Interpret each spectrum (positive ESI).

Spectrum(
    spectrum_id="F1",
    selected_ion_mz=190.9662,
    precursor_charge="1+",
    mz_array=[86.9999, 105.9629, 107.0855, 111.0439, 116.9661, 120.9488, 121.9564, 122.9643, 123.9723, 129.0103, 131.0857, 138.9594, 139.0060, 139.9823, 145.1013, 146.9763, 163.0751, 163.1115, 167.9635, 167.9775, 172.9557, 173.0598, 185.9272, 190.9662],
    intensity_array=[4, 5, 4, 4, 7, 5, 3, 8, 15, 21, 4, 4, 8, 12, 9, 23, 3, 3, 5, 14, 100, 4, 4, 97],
    assignment=["", "", "", "", "", "", "", "", "", "", "", "", "", "", "", "C6H5Cl2+ (CO2 lost)", "", "", "", "", "C7H3Cl2O+ (H2O lost)", "", "", "precursor"]
)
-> Likely formula C7H4Cl2O2 ([M+H]+, ion C7H5Cl2O2+). Likely class: Benzene and substituted derivatives. Confidence 0.95. Eluted at 28 s.
Ranked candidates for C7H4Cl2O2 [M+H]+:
- 2,4-Dichlorobenzoic acid, O=C(O)c1ccc(Cl)cc1Cl: 0.26
- 2,6-dichlorobenzoic acid, O=C(O)c1c(Cl)cccc1Cl: 0.11
- 2,5-dichlorobenzoic acid, O=C(O)c1cc(Cl)ccc1Cl: 0.07
- 3,4-dichlorobenzoic acid, O=C(O)c1ccc(Cl)c(Cl)c1: 0.06
- 2,3-dichlorobenzoic acid, O=C(O)c1cccc(Cl)c1Cl: 0.04
- none of these: 0.46

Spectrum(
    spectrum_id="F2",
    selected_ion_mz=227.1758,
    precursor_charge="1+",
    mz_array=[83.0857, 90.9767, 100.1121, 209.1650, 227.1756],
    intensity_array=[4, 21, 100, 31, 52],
    assignment=["", "", "C6H14N+", "C12H21N2O+ (H2O lost)", "precursor"]
)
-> Composition C12H23N2O2+; not identified further. Confidence 1.00. Eluted at 38 s.

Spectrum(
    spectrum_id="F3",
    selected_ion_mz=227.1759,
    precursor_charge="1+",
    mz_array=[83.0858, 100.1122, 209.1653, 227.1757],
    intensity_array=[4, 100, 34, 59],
    assignment=["C6H11+", "C6H14N+", "C12H21N2O+ (H2O lost)", "precursor"]
)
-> Composition C12H23N2O2+; not identified further. Confidence 1.00. Eluted at 8 s.

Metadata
Acquired on: Q Exactive
Study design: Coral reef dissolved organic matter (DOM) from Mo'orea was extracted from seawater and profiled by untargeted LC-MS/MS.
Run type: blank
Method: Q Exactive LC-MS/MS, PPL extract
Title: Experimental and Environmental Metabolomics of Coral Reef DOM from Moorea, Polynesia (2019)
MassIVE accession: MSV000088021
